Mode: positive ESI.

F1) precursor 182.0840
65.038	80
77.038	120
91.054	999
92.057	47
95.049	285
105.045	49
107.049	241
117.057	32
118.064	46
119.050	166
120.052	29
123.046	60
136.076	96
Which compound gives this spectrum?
Composition C9H12NO3+; not identified further. Class: Carboxylic acids and derivatives. Retention time: 20 s.
Peaks:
- 136.076 C8H10NO+ (CH2O2 lost)
- 119.050 C8H7O+ (CH5NO2 lost)
- 118.064 C8H8N+ (CH2O2 + H2O lost)
- 107.049 C7H7O+ (C2H5NO2 lost)
- 95.049 C6H7O+ (C3H5NO2 lost)
- 91.054 C7H7+ (C2H5NO3 lost)
- 77.038 C6H5+
- 65.038 C5H5+

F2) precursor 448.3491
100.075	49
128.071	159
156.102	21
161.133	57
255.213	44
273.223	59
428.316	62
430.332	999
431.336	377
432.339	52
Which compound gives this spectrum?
Composition C27H46NO4+; not identified further. Class: Steroids and steroid derivatives. Retention time: 244 s.
Peaks:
- 430.332 C27H44NO3+ (H2O lost)
- 273.223 C19H29O+
- 161.133 C12H17+
- 128.071 C6H10NO2+
- 100.075 C5H10NO+

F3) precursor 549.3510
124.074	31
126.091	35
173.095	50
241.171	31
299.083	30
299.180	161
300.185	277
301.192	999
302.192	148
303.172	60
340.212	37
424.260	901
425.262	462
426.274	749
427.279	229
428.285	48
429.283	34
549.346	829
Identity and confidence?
Likely formula C32H44N4O4 ([M+H]+, ion C32H45N4O4+). Class: Tetrapyrroles and derivatives. Retention time: 273 s.
Peaks:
- 549.346 C32H45N4O4+ (precursor)
- 425.262 C27H37O4+
- 303.172 C22H23O+
- 299.180 C23H23+
- 173.095 C12H13O+

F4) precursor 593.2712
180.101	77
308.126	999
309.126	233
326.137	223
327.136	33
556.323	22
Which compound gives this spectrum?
Composition C34H38N2NaO6+; not identified further. Retention time: 331 s.
Ranked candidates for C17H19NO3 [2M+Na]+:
- Piperine, O=C(C=CC=Cc1ccc2c(c1)OCO2)N1CCCCC1 30%
- other 70%
Peaks:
- 180.101 C10H14NO2+

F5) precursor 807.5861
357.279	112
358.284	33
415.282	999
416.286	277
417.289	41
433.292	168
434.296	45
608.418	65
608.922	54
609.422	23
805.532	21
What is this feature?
Composition C48H80NaO8+; not identified further. Class: Steroids and steroid derivatives. Retention time: 358 s.
Ranked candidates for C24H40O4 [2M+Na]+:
- Deoxycholic acid, CC(CCC(=O)O)C1CCC2C3CCC4CC(O)CCC4(C)C3CC(O)C12C 30%
- ChenoDeoxyCholic acid, CC(CCC(=O)O)C1CCC2C3C(O)CC4CC(O)CCC4(C)C3CCC12C 12%
- other 58%

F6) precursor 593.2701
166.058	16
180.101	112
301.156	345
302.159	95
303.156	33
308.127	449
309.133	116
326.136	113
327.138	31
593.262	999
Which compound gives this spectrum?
Composition C34H38N2NaO6+; not identified further. Class: Benzodioxoles. This ion alone may not settle the call. Retention time: 401 s.
Peaks:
- 593.262 C34H38N2NaO6+ (precursor)
- 180.101 C10H14NO2+

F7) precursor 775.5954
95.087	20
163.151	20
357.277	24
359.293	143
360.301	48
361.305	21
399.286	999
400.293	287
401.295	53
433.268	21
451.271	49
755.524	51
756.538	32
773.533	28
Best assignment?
Composition C48H80NaO6+; not identified further. Retention time: 417 s.
Ranked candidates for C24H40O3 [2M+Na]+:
- Lithocholic acid, CC(CCC(=O)O)C1CCC2C3CCC4CC(O)CCC4(C)C3CCC12C 30%
- other 70%

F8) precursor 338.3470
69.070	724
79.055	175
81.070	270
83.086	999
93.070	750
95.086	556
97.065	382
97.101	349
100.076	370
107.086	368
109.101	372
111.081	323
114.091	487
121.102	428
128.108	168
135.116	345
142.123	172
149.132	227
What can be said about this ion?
Likely formula C22H43NO ([M+H]+, ion C22H44NO+). Retention time: 582 s.
Peaks:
- 149.132 C11H17+
- 142.123 C8H16NO+
- 135.116 C10H15+
- 128.108 C7H14NO+
- 121.102 C9H13+
- 114.091 C6H12NO+
- 111.081 C7H11O+
- 109.101 C8H13+
- 107.086 C8H11+
- 100.076 C5H10NO+
- 97.101 C7H13+
- 97.065 C6H9O+
- 95.086 C7H11+
- 93.070 C7H9+
- 83.086 C6H11+
- 81.070 C6H9+
- 79.055 C6H7+
- 69.070 C5H9+

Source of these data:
Source: Homo sapiens
Instrument: maXis
Study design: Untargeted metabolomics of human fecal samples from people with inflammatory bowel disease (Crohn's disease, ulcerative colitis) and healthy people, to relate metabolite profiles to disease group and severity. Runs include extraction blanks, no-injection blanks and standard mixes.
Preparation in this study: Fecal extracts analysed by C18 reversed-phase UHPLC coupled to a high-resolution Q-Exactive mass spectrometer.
Material: feces
Clinical group: healthy
Project: IBD Severity Part 2 Human Samples
